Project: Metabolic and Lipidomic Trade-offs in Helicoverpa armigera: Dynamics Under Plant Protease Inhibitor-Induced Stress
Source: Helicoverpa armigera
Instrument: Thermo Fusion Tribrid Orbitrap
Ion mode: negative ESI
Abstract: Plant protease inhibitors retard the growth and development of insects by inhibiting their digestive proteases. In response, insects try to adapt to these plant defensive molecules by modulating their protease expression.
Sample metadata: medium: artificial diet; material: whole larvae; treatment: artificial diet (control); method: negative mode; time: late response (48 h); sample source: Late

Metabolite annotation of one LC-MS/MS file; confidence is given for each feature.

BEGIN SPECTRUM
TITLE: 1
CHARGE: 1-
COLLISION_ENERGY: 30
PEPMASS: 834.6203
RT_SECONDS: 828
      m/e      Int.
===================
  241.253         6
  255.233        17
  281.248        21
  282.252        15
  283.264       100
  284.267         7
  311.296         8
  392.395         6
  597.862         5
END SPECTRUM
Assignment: The ion is C45H89NO10P-. Estimated probability 0.98.
Annotated peaks: 241.253 C16H33O- | 255.233 C16H31O2- | 281.248 C18H33O2- | 283.264 C18H35O2- | 311.296 C20H39O2-

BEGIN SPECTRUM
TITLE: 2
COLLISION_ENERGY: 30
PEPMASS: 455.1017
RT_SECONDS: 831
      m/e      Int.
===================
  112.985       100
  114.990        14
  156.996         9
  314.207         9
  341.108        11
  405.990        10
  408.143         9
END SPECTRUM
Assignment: Not annotated.

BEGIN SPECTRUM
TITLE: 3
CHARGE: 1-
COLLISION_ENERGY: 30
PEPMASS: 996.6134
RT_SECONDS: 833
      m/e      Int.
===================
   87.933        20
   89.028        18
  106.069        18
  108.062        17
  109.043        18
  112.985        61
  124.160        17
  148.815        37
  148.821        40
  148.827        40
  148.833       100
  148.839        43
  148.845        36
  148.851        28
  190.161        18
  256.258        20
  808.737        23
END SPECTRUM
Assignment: Unknown.

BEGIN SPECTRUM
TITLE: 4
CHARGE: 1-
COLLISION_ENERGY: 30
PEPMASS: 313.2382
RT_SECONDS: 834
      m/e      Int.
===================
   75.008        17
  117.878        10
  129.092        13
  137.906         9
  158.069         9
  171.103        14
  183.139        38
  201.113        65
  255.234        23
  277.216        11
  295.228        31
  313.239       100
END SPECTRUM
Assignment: The ion is C18H33O4-. Likely class: Fatty Acyls. Possibly formed in the source. Estimated probability 1.00.
Annotated peaks: 75.008 C2H3O3- | 129.092 C7H13O2- | 171.103 C9H15O3- | 183.139 C11H19O2- | 201.113 C10H17O4- | 255.234 C16H31O2- (C2H2O2 lost) | 277.216 C18H29O2- (2 H2O lost) | 295.228 C18H31O3- (H2O lost) | 313.239 precursor

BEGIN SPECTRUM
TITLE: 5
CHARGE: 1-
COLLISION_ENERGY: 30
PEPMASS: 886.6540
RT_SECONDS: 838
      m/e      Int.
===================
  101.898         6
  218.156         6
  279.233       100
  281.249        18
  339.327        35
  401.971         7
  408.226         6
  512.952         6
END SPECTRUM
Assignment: C49H93NO10P-; most likely C48H92NO8P as [M+HCOO]-. No structure assigned. Estimated probability 0.92.
Annotated peaks: 218.156 C14H20NO- | 279.233 C18H31O2- | 281.249 C18H33O2- | 339.327 C22H43O2-

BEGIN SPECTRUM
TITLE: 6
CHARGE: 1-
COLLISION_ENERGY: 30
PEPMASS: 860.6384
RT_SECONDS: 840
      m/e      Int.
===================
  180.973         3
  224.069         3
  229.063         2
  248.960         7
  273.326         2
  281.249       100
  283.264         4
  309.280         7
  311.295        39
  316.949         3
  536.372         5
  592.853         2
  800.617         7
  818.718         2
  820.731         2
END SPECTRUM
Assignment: Head-group and chain ions give phosphatidylcholine: PC 18:1_20:0, C46H90NO8P, [M+HCOO]-.
Annotated peaks: 281.249 C18H33O2- | 309.280 C20H37O2- | 311.295 C20H39O2- | 536.372 C27H55NO7P- | 800.617 C45H87NO8P- (C2H4O2 lost)

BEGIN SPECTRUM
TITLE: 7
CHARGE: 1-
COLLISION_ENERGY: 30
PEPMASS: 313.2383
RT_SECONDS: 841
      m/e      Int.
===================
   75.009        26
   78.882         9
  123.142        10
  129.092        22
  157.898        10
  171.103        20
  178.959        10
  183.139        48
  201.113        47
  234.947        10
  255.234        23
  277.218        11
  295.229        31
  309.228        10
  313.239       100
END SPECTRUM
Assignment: The ion is C18H33O4-. Likely class: Fatty Acyls. Possibly formed in the source. Estimated probability 1.00.
Annotated peaks: 75.009 C2H3O3- | 129.092 C7H13O2- | 171.103 C9H15O3- | 183.139 C11H19O2- | 201.113 C10H17O4- | 255.234 C16H31O2- (C2H2O2 lost) | 277.218 C18H29O2- (2 H2O lost) | 295.229 C18H31O3- (H2O lost) | 313.239 precursor

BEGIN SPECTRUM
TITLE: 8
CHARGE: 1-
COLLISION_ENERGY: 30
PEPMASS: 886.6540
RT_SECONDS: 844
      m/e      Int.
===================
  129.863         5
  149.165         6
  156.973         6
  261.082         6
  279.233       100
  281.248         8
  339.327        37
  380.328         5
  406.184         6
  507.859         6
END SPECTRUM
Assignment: C49H93NO10P-; most likely C48H92NO8P as [M+HCOO]-. No structure assigned. Likely class: Glycerophospholipids. Estimated probability 0.92.
Annotated peaks: 279.233 C18H31O2- | 281.248 C18H33O2- | 339.327 C22H43O2- | 380.328 C20H47NO3P-

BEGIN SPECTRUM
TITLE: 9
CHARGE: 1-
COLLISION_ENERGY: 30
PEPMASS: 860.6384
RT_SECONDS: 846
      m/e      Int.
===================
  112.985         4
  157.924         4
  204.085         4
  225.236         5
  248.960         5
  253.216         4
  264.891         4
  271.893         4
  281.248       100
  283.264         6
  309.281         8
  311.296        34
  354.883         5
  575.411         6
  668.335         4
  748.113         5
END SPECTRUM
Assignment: C47H91NO10P-; most likely C46H90NO8P as [M+HCOO]-. No structure assigned. Likely class: Glycerophospholipids. Estimated probability 0.93.
Annotated peaks: 253.216 C16H29O2- | 281.248 C18H33O2- | 283.264 C18H35O2- | 309.281 C20H37O2- | 311.296 C20H39O2- | 575.411 C31H60O7P-

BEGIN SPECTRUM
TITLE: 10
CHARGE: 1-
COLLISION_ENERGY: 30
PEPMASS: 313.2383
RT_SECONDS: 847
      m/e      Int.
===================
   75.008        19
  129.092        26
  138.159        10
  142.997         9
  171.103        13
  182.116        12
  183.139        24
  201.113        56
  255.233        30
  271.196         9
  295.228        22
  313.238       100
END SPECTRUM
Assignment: The ion is C18H33O4-. Likely class: Fatty Acyls. Possibly formed in the source. Estimated probability 1.00.
Annotated peaks: 75.008 C2H3O3- | 129.092 C7H13O2- | 171.103 C9H15O3- | 183.139 C11H19O2- | 201.113 C10H17O4- | 255.233 C16H31O2- (C2H2O2 lost) | 295.228 C18H31O3- (H2O lost) | 313.238 precursor

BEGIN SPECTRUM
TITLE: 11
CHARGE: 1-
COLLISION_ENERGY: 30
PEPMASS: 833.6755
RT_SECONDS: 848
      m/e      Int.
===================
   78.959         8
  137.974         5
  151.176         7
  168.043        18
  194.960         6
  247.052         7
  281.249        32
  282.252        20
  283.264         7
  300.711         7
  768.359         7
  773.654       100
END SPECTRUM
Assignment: Fragments are those of a sphingomyelin. Mass fits SM 40:0;O2, C45H93N2O6P, as [M+HCOO]-. Only the total of carbons and double bonds is known.
Annotated peaks: 78.959 O3P- | 168.043 C4H11NO4P- | 281.249 C18H33O2- | 283.264 C18H35O2- | 773.654 C44H90N2O6P- (C2H4O2 lost)

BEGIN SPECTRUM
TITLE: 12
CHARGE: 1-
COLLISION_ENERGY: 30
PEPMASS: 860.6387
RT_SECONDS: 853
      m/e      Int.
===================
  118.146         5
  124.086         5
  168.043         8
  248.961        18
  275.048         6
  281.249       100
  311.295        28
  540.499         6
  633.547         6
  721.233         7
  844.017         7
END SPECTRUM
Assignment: C47H91NO10P-; most likely C46H90NO8P as [M+HCOO]-. No structure assigned. Likely class: Glycerophospholipids. Estimated probability 0.93.
Annotated peaks: 168.043 C4H11NO4P- | 275.048 C14H12O4P- | 281.249 C18H33O2- | 311.295 C20H39O2- | 540.499 C33H66NO4- | 633.547 C40H73O5-

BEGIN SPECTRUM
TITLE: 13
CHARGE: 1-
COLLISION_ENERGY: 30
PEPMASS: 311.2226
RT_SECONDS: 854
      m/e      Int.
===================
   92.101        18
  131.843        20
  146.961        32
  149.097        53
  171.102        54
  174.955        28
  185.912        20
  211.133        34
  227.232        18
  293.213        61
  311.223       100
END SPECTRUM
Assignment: The ion is C18H31O4-. Estimated probability 1.00.
Annotated peaks: 149.097 C10H13O- | 171.102 C9H15O3- | 211.133 C12H19O3- | 293.213 C18H29O3- (H2O lost) | 311.223 precursor

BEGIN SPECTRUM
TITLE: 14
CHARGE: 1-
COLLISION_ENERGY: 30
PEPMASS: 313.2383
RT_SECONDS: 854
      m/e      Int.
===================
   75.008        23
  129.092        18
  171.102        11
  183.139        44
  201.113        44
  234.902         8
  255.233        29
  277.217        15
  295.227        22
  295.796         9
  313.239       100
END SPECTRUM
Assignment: The ion is C18H33O4-. Likely class: Fatty Acyls. Possibly formed in the source. Estimated probability 1.00.
Annotated peaks: 75.008 C2H3O3- | 129.092 C7H13O2- | 171.102 C9H15O3- | 183.139 C11H19O2- | 201.113 C10H17O4- | 255.233 C16H31O2- (C2H2O2 lost) | 277.217 C18H29O2- (2 H2O lost) | 295.227 C18H31O3- (H2O lost) | 313.239 precursor

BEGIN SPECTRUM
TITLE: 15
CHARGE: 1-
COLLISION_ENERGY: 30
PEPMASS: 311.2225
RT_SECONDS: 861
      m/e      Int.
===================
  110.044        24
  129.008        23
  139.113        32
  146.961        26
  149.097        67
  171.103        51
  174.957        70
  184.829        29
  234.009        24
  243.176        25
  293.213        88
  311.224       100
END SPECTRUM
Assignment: The ion is C18H31O4-. Estimated probability 1.00.
Annotated peaks: 139.113 C9H15O- | 149.097 C10H13O- | 171.103 C9H15O3- | 243.176 C17H23O- (CH8O3 lost) | 293.213 C18H29O3- (H2O lost) | 311.224 precursor

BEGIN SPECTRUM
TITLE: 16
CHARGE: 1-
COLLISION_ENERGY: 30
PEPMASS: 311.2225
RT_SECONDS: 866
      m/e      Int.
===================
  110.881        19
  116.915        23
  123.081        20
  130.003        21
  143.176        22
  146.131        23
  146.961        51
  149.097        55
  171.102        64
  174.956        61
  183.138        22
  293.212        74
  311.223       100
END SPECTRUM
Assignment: The ion is C18H31O4-. Estimated probability 1.00.
Annotated peaks: 123.081 C8H11O- | 149.097 C10H13O- | 171.102 C9H15O3- | 183.138 C11H19O2- | 293.212 C18H29O3- (H2O lost) | 311.223 precursor

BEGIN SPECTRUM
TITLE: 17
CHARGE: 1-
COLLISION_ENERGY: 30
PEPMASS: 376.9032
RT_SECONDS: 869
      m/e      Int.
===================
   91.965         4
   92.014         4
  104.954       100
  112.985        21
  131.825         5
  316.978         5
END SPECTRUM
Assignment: Not annotated.

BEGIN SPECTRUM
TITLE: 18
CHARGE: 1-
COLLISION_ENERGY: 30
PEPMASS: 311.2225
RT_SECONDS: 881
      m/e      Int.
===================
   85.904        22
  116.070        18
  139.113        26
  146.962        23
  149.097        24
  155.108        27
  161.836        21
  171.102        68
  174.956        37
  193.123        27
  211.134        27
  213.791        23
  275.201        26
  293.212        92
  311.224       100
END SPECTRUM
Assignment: The ion is C18H31O4-. Estimated probability 1.00.
Annotated peaks: 139.113 C9H15O- | 149.097 C10H13O- | 155.108 C9H15O2- | 171.102 C9H15O3- | 193.123 C12H17O2- | 211.134 C12H19O3- | 275.201 C18H27O2- (2 H2O lost) | 293.212 C18H29O3- (H2O lost) | 311.224 precursor

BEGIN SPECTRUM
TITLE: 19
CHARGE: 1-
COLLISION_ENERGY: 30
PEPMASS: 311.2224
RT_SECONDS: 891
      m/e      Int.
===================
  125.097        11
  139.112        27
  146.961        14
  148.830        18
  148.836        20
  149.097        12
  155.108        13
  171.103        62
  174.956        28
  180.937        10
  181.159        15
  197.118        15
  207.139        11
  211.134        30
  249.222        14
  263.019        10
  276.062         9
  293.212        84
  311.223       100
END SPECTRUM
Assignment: The ion is C18H31O4-. Likely class: Fatty Acyls. Estimated probability 1.00.
Annotated peaks: 125.097 C8H13O- | 139.112 C9H15O- | 149.097 C10H13O- | 155.108 C9H15O2- | 171.103 C9H15O3- | 181.159 C12H21O- | 197.118 C11H17O3- | 207.139 C13H19O2- | 211.134 C12H19O3- | 249.222 C17H29O- (CH2O3 lost) | 293.212 C18H29O3- (H2O lost) | 311.223 precursor

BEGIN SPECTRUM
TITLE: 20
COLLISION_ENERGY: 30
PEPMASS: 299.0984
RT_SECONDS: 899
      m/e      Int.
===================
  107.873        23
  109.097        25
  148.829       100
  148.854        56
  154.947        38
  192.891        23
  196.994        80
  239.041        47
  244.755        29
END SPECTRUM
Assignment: Not annotated.

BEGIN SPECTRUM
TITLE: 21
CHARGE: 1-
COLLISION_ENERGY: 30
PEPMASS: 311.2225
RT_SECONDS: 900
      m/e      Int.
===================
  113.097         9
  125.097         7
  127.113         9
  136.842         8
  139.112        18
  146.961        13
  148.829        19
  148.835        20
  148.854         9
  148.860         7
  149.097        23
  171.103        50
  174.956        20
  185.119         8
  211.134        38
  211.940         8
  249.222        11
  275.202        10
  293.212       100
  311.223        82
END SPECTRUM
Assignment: The ion is C18H31O4-. Estimated probability 1.00.
Annotated peaks: 113.097 C7H13O- | 125.097 C8H13O- | 127.113 C8H15O- | 139.112 C9H15O- | 149.097 C10H13O- | 171.103 C9H15O3- | 185.119 C10H17O3- | 211.134 C12H19O3- | 249.222 C17H29O- (CH2O3 lost) | 275.202 C18H27O2- (2 H2O lost) | 293.212 C18H29O3- (H2O lost) | 311.223 precursor

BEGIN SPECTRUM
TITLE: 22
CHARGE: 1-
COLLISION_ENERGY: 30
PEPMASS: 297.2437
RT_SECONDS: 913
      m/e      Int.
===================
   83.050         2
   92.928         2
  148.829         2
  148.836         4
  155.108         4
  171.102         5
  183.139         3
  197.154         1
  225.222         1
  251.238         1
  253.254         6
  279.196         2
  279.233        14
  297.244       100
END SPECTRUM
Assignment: The ion is C18H33O3-. Likely class: Fatty Acyls. Estimated probability 1.00.
Annotated peaks: 83.050 C5H7O- | 155.108 C9H15O2- | 171.102 C9H15O3- | 183.139 C11H19O2- | 197.154 C12H21O2- | 225.222 C15H29O- (C3H4O2 lost) | 251.238 C17H31O- (CH2O2 lost) | 253.254 C17H33O- (CO2 lost) | 279.233 C18H31O2- (H2O lost) | 297.244 precursor

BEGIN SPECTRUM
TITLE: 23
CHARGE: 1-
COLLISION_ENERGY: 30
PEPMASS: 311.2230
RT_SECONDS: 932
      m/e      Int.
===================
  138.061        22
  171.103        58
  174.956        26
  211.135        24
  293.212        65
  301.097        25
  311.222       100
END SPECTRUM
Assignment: The ion is C18H31O4-. Estimated probability 1.00.
Annotated peaks: 171.103 C9H15O3- | 211.135 C12H19O3- | 293.212 C18H29O3- (H2O lost) | 311.222 precursor

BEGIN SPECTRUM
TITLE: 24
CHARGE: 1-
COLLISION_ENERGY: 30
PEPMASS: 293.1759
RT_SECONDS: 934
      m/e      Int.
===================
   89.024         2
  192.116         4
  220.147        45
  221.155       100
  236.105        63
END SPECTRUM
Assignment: Precursor ion composition C17H25O4-; no structure assigned.
Annotated peaks: 220.147 C14H20O2-• | 221.155 C14H21O2- (C3H4O2 lost) | 236.105 C13H16O4-•

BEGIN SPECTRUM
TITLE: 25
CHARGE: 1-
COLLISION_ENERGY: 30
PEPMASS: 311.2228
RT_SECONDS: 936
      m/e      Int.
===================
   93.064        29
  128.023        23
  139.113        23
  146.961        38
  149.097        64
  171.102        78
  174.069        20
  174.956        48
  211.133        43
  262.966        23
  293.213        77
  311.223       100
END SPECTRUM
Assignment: The ion is C18H31O4-. Estimated probability 1.00.
Annotated peaks: 139.113 C9H15O- | 149.097 C10H13O- | 171.102 C9H15O3- | 211.133 C12H19O3- | 293.213 C18H29O3- (H2O lost) | 311.223 precursor
